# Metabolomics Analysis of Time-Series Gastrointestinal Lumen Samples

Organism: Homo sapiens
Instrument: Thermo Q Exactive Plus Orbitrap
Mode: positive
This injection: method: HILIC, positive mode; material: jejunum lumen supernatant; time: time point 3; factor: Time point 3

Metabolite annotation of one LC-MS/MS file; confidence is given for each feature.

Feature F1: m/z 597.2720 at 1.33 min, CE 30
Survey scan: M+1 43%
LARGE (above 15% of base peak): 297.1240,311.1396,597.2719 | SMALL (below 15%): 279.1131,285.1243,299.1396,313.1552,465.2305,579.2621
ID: Ion C34H37N4O6+, likely [M+H]+ of C34H36N4O6; structure open. Likely class: Tetrapyrroles and derivatives. Confidence 0.91.
Ranked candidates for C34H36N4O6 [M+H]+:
C=CC1=C(C)C(C=c2[nH]c(=Cc3[nH]c(C=C4NC(=O)C(C)=C4C=C)c(C)c3CCC(=O)O)c(CCC(=O)OC)c2C)=NC1=O (in silico): 0.05
C=CC1=C(C)C(C=c2[nH]c(=Cc3[nH]c(C=C4NC(=O)C(C)=C4C=C)c(C)c3CCC(=O)OC)c(CCC(=O)O)c2C)=NC1=O (in silico): 0.05
not listed: 0.90
Peak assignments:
597.2719 = C34H37N4O6+ (precursor)
579.2621 = C34H35N4O5+ (H2O lost)
465.2305 = C29H29N4O2+ (C5H8O4 lost)
313.1552 = C18H21N2O3+
311.1396 = C18H19N2O3+
299.1396 = C17H19N2O3+
297.1240 = C17H17N2O3+
285.1243 = C16H17N2O3+
279.1131 = C17H15N2O2+

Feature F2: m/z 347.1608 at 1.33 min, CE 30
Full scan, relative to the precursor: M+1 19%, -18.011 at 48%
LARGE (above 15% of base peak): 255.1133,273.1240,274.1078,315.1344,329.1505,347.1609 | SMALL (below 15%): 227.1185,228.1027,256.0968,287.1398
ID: Ion formula C18H23N2O5+; adduct and structure open. Confidence 0.99.
Peak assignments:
347.1609 = C18H23N2O5+ (precursor)
329.1505 = C18H21N2O4+ (H2O lost)
315.1344 = C17H19N2O4+ (CH4O lost)
287.1398 = C16H19N2O3+ (C2H4O2 lost)
274.1078 = C15H16NO4+ (C3H7NO lost)
273.1240 = C15H17N2O3+ (C3H6O2 lost)
256.0968 = C15H14NO3+ (C3H9NO2 lost)
255.1133 = C15H15N2O2+ (C3H8O3 lost)
228.1027 = C14H14NO2+ (C4H9NO3 lost)
227.1185 = C14H15N2O+ (C4H8O4 lost)

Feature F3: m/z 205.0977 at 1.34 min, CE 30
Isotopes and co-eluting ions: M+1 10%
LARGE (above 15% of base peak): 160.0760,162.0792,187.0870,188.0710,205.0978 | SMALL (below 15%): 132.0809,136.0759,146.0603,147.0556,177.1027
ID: Ion formula C11H13N2O2+; adduct and structure open. Confidence 1.00.
Peak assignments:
205.0978 = C11H13N2O2+ (precursor)
188.0710 = C11H10NO2+ (NH3 lost)
187.0870 = C11H11N2O+ (H2O lost)
177.1027 = C10H13N2O+ (CO lost)
162.0792 = C9H10N2O+•
160.0760 = C10H10NO+ (CH3NO lost)
147.0556 = C8H7N2O+ (C3H6O lost)
146.0603 = C9H8NO+ (C2H5NO lost)
136.0759 = C8H10NO+ (C3H3NO lost)
132.0809 = C9H10N+ (C2H3NO2 lost)

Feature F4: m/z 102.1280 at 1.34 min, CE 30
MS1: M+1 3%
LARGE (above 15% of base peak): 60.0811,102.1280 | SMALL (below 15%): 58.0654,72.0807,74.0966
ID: Ion formula C6H16N+; adduct and structure open. Likely class: Organonitrogen compounds. Confidence 1.00.
Peak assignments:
102.1280 = C6H16N+ (precursor)
74.0966 = C4H12N+ (C2H4 lost)
72.0807 = C4H10N+ (C2H6 lost)
60.0811 = C3H10N+ (C3H6 lost)
58.0654 = C3H8N+ (C3H8 lost)

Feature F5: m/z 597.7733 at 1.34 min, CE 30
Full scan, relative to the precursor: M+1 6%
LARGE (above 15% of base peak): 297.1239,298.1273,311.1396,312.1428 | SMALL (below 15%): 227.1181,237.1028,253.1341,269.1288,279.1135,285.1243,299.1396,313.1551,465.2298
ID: No confident match or formula.

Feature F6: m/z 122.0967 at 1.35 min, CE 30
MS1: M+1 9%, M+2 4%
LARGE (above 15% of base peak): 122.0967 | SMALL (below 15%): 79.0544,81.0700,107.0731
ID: Ion formula C8H12N+; adduct and structure open. Confidence 1.00.
Peak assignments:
122.0967 = C8H12N+ (precursor)
107.0731 = C7H9N+•
81.0700 = C6H9+ (C2H3N lost)
79.0544 = C6H7+ (C2H5N lost)

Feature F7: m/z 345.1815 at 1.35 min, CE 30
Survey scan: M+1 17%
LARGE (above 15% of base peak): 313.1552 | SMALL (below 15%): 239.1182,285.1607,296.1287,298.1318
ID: Ion C19H25N2O4+, likely [M+H]+ of C19H24N2O4; structure open. Confidence 0.91.
Peak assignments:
313.1552 = C18H21N2O3+ (CH4O lost)
296.1287 = C18H18NO3+ (CH7NO lost)
285.1607 = C17H21N2O2+ (C2H4O2 lost)
239.1182 = C15H15N2O+ (C4H10O3 lost)

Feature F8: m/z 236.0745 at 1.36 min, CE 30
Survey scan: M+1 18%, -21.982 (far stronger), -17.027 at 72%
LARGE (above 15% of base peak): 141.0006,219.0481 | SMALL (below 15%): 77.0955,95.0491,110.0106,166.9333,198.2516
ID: [M+NH4]+ of C12H10O2S: Diphenylsulfone, O=S(=O)(c1ccccc1)c1ccccc1. Likely class: Benzene and substituted derivatives. Confidence 0.94.
Ranked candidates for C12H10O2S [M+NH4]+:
Diphenylsulfone, O=S(=O)(c1ccccc1)c1ccccc1: 0.94
not listed: 0.06
Peak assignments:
219.0481 = C12H11O2S+ (NH3 lost)
141.0006 = C6H5O2S+ (C6H9N lost)
95.0491 = C6H7O+ (C6H7NOS lost)

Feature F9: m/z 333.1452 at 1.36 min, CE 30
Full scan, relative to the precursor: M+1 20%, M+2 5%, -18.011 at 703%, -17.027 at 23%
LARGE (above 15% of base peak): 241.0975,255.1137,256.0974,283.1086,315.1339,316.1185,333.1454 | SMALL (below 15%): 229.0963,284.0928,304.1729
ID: Ion C17H21N2O5+, likely [M+H]+ of C17H20N2O5; structure open. Confidence 0.82.
Peak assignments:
333.1454 = C17H21N2O5+ (precursor)
316.1185 = C17H18NO5+ (NH3 lost)
315.1339 = C17H19N2O4+ (H2O lost)
284.0928 = C16H14NO4+ (CH7NO lost)
283.1086 = C16H15N2O3+ (CH6O2 lost)
256.0974 = C15H14NO3+ (C2H7NO2 lost)
255.1137 = C15H15N2O2+ (C2H6O3 lost)
241.0975 = C14H13N2O2+ (C3H8O3 lost)

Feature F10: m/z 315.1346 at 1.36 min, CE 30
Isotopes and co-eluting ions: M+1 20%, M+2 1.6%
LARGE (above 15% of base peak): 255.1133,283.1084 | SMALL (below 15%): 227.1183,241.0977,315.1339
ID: Ion formula C17H19N2O4+; adduct and structure open. Confidence 1.00.
Peak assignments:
315.1339 = C17H19N2O4+ (precursor)
283.1084 = C16H15N2O3+ (CH4O lost)
255.1133 = C15H15N2O2+ (C2H4O2 lost)
241.0977 = C14H13N2O2+ (C3H6O2 lost)
227.1183 = C14H15N2O+ (C3H4O3 lost)

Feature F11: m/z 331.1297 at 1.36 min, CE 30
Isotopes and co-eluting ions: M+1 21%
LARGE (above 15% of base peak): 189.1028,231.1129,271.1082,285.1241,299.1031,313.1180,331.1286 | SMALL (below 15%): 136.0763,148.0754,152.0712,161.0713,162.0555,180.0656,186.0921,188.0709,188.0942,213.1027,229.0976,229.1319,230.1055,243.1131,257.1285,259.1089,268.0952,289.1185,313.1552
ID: Ion formula C17H19N2O5+; adduct and structure open. Confidence 0.98.
Peak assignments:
331.1286 = C17H19N2O5+ (precursor)
299.1031 = C16H15N2O4+ (CH4O lost)
289.1185 = C15H17N2O4+ (C2H2O lost)
285.1241 = C16H17N2O3+ (CH2O2 lost)
271.1082 = C15H15N2O3+ (C2H4O2 lost)
259.1089 = C14H15N2O3+ (C3H4O2 lost)
257.1285 = C15H17N2O2+ (C2H2O3 lost)
243.1131 = C14H15N2O2+ (C3H4O3 lost)
231.1129 = C13H15N2O2+ (C4H4O3 lost)
230.1055 = C13H14N2O2+•
229.0976 = C13H13N2O2+ (C4H6O3 lost)
213.1027 = C13H13N2O+ (C4H6O4 lost)
189.1028 = C11H13N2O+ (C6H6O4 lost)
188.0709 = C11H10NO2+ (C6H9NO3 lost)
186.0921 = C12H12NO+ (C5H7NO4 lost)
180.0656 = C9H10NO3+ (C8H9NO2 lost)
162.0555 = C9H8NO2+ (C8H11NO3 lost)
161.0713 = C9H9N2O+ (C8H10O4 lost)
152.0712 = C8H10NO2+ (C9H9NO3 lost)
148.0754 = C9H10NO+ (C8H9NO4 lost)
136.0763 = C8H10NO+ (C9H9NO4 lost)

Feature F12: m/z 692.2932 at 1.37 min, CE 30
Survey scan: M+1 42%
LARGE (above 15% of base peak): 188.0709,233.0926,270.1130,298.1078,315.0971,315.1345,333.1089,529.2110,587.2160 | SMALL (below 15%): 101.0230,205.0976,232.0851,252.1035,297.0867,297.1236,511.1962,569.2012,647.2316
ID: No annotation.

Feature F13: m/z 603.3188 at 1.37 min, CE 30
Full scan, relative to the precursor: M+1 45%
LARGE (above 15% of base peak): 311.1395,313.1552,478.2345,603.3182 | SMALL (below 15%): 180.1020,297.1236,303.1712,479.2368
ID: Ion formula C34H43N4O6+; adduct and structure open. Likely class: Tetrapyrroles and derivatives. Confidence 0.97.
Peak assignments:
603.3182 = C34H43N4O6+ (precursor)
478.2345 = C27H32N3O5+ (C7H11NO lost)
313.1552 = C18H21N2O3+
311.1395 = C18H19N2O3+
303.1712 = C17H23N2O3+
297.1236 = C17H17N2O3+
180.1020 = C10H14NO2+

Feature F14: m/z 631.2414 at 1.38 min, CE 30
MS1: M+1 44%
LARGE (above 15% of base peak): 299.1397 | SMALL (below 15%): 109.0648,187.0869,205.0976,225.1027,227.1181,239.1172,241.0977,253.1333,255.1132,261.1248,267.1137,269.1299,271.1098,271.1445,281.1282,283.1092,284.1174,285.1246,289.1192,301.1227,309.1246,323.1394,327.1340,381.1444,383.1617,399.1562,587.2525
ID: Ion C33H35N4O9+, likely [M+H]+ of C33H34N4O9; structure open. Likely class: Tetrapyrroles and derivatives. Confidence 0.91.
Peak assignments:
587.2525 = C32H35N4O7+ (CO2 lost)
399.1562 = C21H23N2O6+
383.1617 = C21H23N2O5+
381.1444 = C21H21N2O5+
327.1340 = C18H19N2O4+
323.1394 = C19H19N2O3+
309.1246 = C18H17N2O3+
301.1227 = C21H17O2+
299.1397 = C17H19N2O3+
289.1192 = C15H17N2O4+
285.1246 = C16H17N2O3+
283.1092 = C16H15N2O3+
281.1282 = C17H17N2O2+
271.1445 = C16H19N2O2+
269.1299 = C16H17N2O2+
267.1137 = C16H15N2O2+
261.1248 = C14H17N2O3+
255.1132 = C15H15N2O2+
253.1333 = C16H17N2O+
241.0977 = C14H13N2O2+
227.1181 = C14H15N2O+
225.1027 = C14H13N2O+
205.0976 = C11H13N2O2+
187.0869 = C11H11N2O+
109.0648 = C7H9O+

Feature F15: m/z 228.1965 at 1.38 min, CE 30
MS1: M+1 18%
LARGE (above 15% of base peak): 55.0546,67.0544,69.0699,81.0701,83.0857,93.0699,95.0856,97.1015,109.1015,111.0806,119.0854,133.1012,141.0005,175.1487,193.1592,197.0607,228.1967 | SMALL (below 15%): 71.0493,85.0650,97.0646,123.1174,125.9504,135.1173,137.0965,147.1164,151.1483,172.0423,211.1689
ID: Ion formula C13H26NO2+; adduct and structure open. Likely class: Fatty Acyls. Confidence 1.00.
Peak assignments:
228.1967 = C13H26NO2+ (precursor)
211.1689 = C13H23O2+ (NH3 lost)
193.1592 = C13H21O+ (H2O + NH3 lost)
175.1487 = C13H19+ (2 H2O + NH3 lost)
151.1483 = C11H19+ (C2H7NO2 lost)
147.1164 = C11H15+ (C2H11NO2 lost)
135.1173 = C10H15+ (C3H11NO2 lost)
133.1012 = C10H13+ (C3H13NO2 lost)
123.1174 = C9H15+ (C4H11NO2 lost)
119.0854 = C9H11+ (C4H15NO2 lost)
111.0806 = C7H11O+ (C6H15NO lost)
109.1015 = C8H13+ (C5H13NO2 lost)
97.1015 = C7H13+ (C6H13NO2 lost)
97.0646 = C6H9O+ (C7H17NO lost)
95.0856 = C7H11+ (C6H15NO2 lost)
93.0699 = C7H9+ (C6H17NO2 lost)
85.0650 = C5H9O+ (C8H17NO lost)
83.0857 = C6H11+ (C7H15NO2 lost)
81.0701 = C6H9+ (C7H17NO2 lost)
71.0493 = C4H7O+ (C9H19NO lost)
69.0699 = C5H9+ (C8H17NO2 lost)
67.0544 = C5H7+ (C8H19NO2 lost)
55.0546 = C4H7+ (C9H19NO2 lost)

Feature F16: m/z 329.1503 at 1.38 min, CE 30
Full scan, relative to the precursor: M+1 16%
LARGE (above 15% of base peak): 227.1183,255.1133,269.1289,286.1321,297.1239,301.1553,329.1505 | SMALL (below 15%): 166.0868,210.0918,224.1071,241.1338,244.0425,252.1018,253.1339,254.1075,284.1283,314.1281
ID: Ion formula C18H21N2O4+; adduct and structure open. Confidence 1.00.
Peak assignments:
329.1505 = C18H21N2O4+ (precursor)
301.1553 = C17H21N2O3+ (CO lost)
297.1239 = C17H17N2O3+ (CH4O lost)
286.1321 = C16H18N2O3+•
284.1283 = C17H18NO3+ (CH3NO lost)
269.1289 = C16H17N2O2+ (C2H4O2 lost)
255.1133 = C15H15N2O2+ (C3H6O2 lost)
253.1339 = C16H17N2O+ (C2H4O3 lost)
252.1018 = C16H14NO2+ (C2H7NO2 lost)
241.1338 = C15H17N2O+ (C3H4O3 lost)
227.1183 = C14H15N2O+ (C4H6O3 lost)
224.1071 = C15H14NO+ (C3H7NO3 lost)
210.0918 = C14H12NO+ (C4H9NO3 lost)
166.0868 = C9H12NO2+ (C9H9NO2 lost)

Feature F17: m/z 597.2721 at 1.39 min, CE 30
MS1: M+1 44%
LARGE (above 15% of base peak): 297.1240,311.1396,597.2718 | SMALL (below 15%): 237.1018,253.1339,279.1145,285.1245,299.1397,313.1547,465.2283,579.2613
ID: Ion C34H37N4O6+, likely [M+H]+ of C34H36N4O6; structure open. Likely class: Tetrapyrroles and derivatives. Confidence 0.91.
Ranked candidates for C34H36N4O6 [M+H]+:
C=CC1=C(C)C(C=c2[nH]c(=Cc3[nH]c(C=C4NC(=O)C(C)=C4C=C)c(C)c3CCC(=O)O)c(CCC(=O)OC)c2C)=NC1=O (in silico): 0.05
C=CC1=C(C)C(C=c2[nH]c(=Cc3[nH]c(C=C4NC(=O)C(C)=C4C=C)c(C)c3CCC(=O)OC)c(CCC(=O)O)c2C)=NC1=O (in silico): 0.05
not listed: 0.90
Peak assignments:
597.2718 = C34H37N4O6+ (precursor)
579.2613 = C34H35N4O5+ (H2O lost)
313.1547 = C18H21N2O3+
311.1396 = C18H19N2O3+
299.1397 = C17H19N2O3+
297.1240 = C17H17N2O3+
285.1245 = C16H17N2O3+
279.1145 = C17H15N2O2+
253.1339 = C16H17N2O+
237.1018 = C15H13N2O+

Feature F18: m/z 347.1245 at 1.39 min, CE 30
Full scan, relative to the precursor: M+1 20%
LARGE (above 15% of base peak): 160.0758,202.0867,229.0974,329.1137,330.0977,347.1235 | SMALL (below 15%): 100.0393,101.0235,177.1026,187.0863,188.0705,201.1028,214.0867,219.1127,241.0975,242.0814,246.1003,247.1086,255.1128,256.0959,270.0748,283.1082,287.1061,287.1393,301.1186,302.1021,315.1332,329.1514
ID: Ion C17H19N2O6+, likely [M+H]+ of C17H18N2O6; structure open. Confidence 0.70.
Peak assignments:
347.1235 = C17H19N2O6+ (precursor)
330.0977 = C17H16NO6+ (NH3 lost)
329.1137 = C17H17N2O5+ (H2O lost)
302.1021 = C16H16NO5+ (CH3NO lost)
301.1186 = C16H17N2O4+ (CH2O2 lost)
283.1082 = C16H15N2O3+ (CH2O2 + H2O lost)
255.1128 = C15H15N2O2+ (C2H4O4 lost)
247.1086 = C13H15N2O3+ (C4H4O3 lost)
246.1003 = C13H14N2O3+•
242.0814 = C14H12NO3+ (C3H7NO3 lost)
241.0975 = C14H13N2O2+ (C3H6O4 lost)
229.0974 = C13H13N2O2+ (C4H6O4 lost)
219.1127 = C12H15N2O2+ (C5H4O4 lost)
214.0867 = C13H12NO2+ (C4H7NO4 lost)
202.0867 = C12H12NO2+ (C5H7NO4 lost)
201.1028 = C12H13N2O+ (C5H6O5 lost)
188.0705 = C11H10NO2+ (C6H9NO4 lost)
187.0863 = C11H11N2O+ (C6H8O5 lost)
177.1026 = C10H13N2O+ (C7H6O5 lost)
160.0758 = C10H10NO+ (C7H9NO5 lost)
101.0235 = C4H5O3+
100.0393 = C4H6NO2+

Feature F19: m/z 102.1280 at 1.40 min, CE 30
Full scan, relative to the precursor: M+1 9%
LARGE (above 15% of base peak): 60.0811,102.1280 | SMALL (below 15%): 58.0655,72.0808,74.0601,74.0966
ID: Ion formula C6H16N+; adduct and structure open. Confidence 1.00.
Peak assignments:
102.1280 = C6H16N+ (precursor)
74.0966 = C4H12N+ (C2H4 lost)
72.0808 = C4H10N+ (C2H6 lost)
60.0811 = C3H10N+ (C3H6 lost)
58.0655 = C3H8N+ (C3H8 lost)

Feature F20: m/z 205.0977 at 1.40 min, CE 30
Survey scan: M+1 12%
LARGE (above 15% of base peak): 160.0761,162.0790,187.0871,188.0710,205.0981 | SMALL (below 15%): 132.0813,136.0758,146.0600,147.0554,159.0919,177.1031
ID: Ion formula C11H13N2O2+; adduct and structure open. Confidence 1.00.
Peak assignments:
205.0981 = C11H13N2O2+ (precursor)
188.0710 = C11H10NO2+ (NH3 lost)
187.0871 = C11H11N2O+ (H2O lost)
177.1031 = C10H13N2O+ (CO lost)
162.0790 = C9H10N2O+•
160.0761 = C10H10NO+ (CH3NO lost)
159.0919 = C10H11N2+ (CH2O2 lost)
147.0554 = C8H7N2O+ (C3H6O lost)
146.0600 = C9H8NO+ (C2H5NO lost)
136.0758 = C8H10NO+ (C3H3NO lost)
132.0813 = C9H10N+ (C2H3NO2 lost)
